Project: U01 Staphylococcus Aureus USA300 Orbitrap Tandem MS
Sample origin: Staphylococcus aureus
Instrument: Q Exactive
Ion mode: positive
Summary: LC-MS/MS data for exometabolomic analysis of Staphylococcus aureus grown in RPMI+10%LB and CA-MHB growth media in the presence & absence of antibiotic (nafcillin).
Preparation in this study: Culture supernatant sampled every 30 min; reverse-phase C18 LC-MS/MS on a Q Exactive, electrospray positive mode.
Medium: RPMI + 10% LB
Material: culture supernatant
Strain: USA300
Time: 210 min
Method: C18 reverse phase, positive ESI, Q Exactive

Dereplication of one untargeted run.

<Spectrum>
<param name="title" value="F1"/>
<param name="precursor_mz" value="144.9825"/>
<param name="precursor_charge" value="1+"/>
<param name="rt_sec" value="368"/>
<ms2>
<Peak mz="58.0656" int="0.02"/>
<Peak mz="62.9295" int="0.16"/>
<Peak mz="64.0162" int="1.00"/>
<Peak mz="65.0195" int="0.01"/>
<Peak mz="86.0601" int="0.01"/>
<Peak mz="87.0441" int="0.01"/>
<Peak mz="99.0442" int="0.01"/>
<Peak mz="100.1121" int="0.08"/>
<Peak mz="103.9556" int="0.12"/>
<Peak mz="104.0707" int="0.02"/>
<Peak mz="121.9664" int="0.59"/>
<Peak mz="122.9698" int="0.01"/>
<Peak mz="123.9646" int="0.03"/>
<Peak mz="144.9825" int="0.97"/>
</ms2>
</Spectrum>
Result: Unknown.

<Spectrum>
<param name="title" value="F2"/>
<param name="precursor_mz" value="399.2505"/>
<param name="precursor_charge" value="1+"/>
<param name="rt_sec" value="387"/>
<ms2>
<Peak mz="55.0547" int="0.28" label="C4H7+"/>
<Peak mz="57.0703" int="0.44" label="C4H9+"/>
<Peak mz="59.0496" int="0.03"/>
<Peak mz="83.0857" int="0.28" label="C6H11+"/>
<Peak mz="98.9842" int="0.13" label="H4O4P+"/>
<Peak mz="101.0962" int="0.27" label="C6H13O+"/>
<Peak mz="142.1228" int="0.22"/>
<Peak mz="143.0108" int="0.18" label="C2H8O5P+"/>
<Peak mz="199.0736" int="1.00" label="C6H16O5P+"/>
<Peak mz="200.0767" int="0.03"/>
<Peak mz="214.2240" int="0.03"/>
<Peak mz="299.1620" int="0.50" label="C12H28O6P+"/>
<Peak mz="300.1644" int="0.04"/>
<Peak mz="399.2498" int="0.06" label="C18H40O7P+ (precursor)"/>
</ms2>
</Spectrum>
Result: Ion formula C18H40O7P+; adduct and structure open. Likely class: Organic phosphoric acids and derivatives. (p = 1.00)

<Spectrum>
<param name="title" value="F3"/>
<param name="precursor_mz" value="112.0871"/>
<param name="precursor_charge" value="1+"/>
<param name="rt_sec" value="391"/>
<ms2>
<Peak mz="54.9854" int="0.04"/>
<Peak mz="66.0125" int="0.04"/>
<Peak mz="66.9976" int="0.04"/>
<Peak mz="70.0655" int="0.26" label="C4H8N+ (CH2N2 lost)"/>
<Peak mz="71.0611" int="0.05" label="C3H7N2+ (C2H3N lost)"/>
<Peak mz="72.0811" int="0.89" label="C4H10N+ (CN2 lost)"/>
<Peak mz="95.0604" int="0.19" label="C5H7N2+ (NH3 lost)"/>
<Peak mz="96.0444" int="0.06"/>
<Peak mz="96.0809" int="0.11"/>
<Peak mz="112.0871" int="1.00" label="C5H10N3+ (precursor)"/>
</ms2>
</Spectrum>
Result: Ion C5H10N3+, likely [M+H]+ of C5H9N3; structure open. (p = 0.85).
Possible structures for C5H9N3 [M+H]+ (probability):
- 14% 2,5-dihydropyrrole-1-carboximidamide, N=C(N)N1CC=CC1
- 13% Histamine, NCCc1c[nH]cn1
- 73% other

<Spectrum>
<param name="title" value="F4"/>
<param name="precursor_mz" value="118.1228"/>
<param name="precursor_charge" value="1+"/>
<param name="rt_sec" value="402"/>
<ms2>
<Peak mz="50.0240" int="0.01"/>
<Peak mz="58.0656" int="0.01"/>
<Peak mz="59.0734" int="0.01"/>
<Peak mz="72.0810" int="0.17" label="C4H10N+ (C2H6O lost)"/>
<Peak mz="73.9496" int="0.01"/>
<Peak mz="74.0967" int="0.02" label="C4H12N+ (C2H4O lost)"/>
<Peak mz="100.1121" int="0.33" label="C6H14N+ (H2O lost)"/>
<Peak mz="101.1156" int="0.02"/>
<Peak mz="118.1228" int="1.00" label="C6H16NO+ (precursor)"/>
</ms2>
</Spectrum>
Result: Ion C6H16NO+, likely [M+H]+ of C6H15NO; structure open. (p = 0.97).
Possible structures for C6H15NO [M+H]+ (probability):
- 37% N,N-Diethylethanolamine, CCN(CC)CCO
- 7% 3-(ethylamino)butan-2-ol, CCNC(C)C(C)O
- 56% other

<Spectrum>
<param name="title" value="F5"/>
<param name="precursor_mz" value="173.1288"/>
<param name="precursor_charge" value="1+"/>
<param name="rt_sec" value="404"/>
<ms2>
<Peak mz="86.0965" int="1.00" label="C5H12N+ (C3H5NO2 lost)"/>
<Peak mz="87.0999" int="0.05"/>
<Peak mz="90.9767" int="0.16"/>
<Peak mz="100.1121" int="0.03"/>
<Peak mz="115.0756" int="0.05" label="C6H11O2+ (C2H6N2 lost)"/>
<Peak mz="128.1437" int="0.01"/>
<Peak mz="132.1023" int="0.34" label="C6H14NO2+ (C2H3N lost)"/>
<Peak mz="133.1058" int="0.03"/>
</ms2>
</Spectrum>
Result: Ion formula C8H17N2O2+; adduct and structure open. (p = 0.99)

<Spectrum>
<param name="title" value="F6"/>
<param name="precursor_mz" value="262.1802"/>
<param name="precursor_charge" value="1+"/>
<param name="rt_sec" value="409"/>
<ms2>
<Peak mz="56.0489" int="0.05" label="C3H6N+"/>
<Peak mz="58.0656" int="0.35" label="C3H8N+"/>
<Peak mz="59.0177" int="0.04"/>
<Peak mz="70.8980" int="0.05"/>
<Peak mz="94.1176" int="0.05"/>
<Peak mz="126.0730" int="0.05"/>
<Peak mz="189.0919" int="0.07" label="C12H13O2+ (C4H11N lost)"/>
<Peak mz="262.1803" int="1.00" label="C16H24NO2+ (precursor)"/>
</ms2>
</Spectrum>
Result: Ion formula C16H24NO2+; adduct and structure open. (p = 0.93).
Possible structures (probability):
- 20% Axomadol, COc1cccc(C2(O)CC(O)CCC2CN(C)C)c1 as [M+H-H2O]+
- 4% CN(C)CC1CCC2CC2C1(O)c1cccc(O)c1 as [M+H]+
- 76% other

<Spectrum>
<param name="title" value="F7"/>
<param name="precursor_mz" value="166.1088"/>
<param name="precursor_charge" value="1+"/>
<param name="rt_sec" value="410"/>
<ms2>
<Peak mz="59.0609" int="0.02"/>
<Peak mz="67.0295" int="0.04"/>
<Peak mz="84.0809" int="0.02"/>
<Peak mz="120.0812" int="0.03"/>
<Peak mz="124.0873" int="0.32" label="C6H10N3+ (CH2N2 lost)"/>
<Peak mz="125.0715" int="0.18"/>
<Peak mz="125.0825" int="1.00" label="C5H9N4+ (C2H3N lost)"/>
<Peak mz="125.0901" int="0.22"/>
<Peak mz="125.1077" int="0.09"/>
<Peak mz="126.0665" int="0.08"/>
<Peak mz="126.1030" int="0.03"/>
<Peak mz="149.0712" int="0.02"/>
<Peak mz="149.0824" int="0.13" label="C7H9N4+ (NH3 lost)"/>
<Peak mz="166.1087" int="0.34" label="C7H12N5+ (precursor)"/>
</ms2>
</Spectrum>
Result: Ion formula C7H12N5+; adduct and structure open. (p = 1.00)

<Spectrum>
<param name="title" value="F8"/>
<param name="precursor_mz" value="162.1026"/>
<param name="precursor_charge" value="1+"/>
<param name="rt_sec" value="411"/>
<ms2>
<Peak mz="82.9450" int="0.06"/>
<Peak mz="83.0605" int="0.06" label="C4H7N2+ (C5H5N lost)"/>
<Peak mz="123.0556" int="0.04"/>
<Peak mz="123.0919" int="0.16" label="C7H11N2+ (C2HN lost)"/>
<Peak mz="124.0397" int="0.05"/>
<Peak mz="124.0873" int="1.00" label="C6H10N3+ (C3H2 lost)"/>
<Peak mz="125.0825" int="0.03"/>
<Peak mz="147.0918" int="0.03"/>
<Peak mz="148.0872" int="0.05" label="C8H10N3+ (CH2 lost)"/>
</ms2>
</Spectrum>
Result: Ion formula C9H12N3+; adduct and structure open. (p = 0.96)
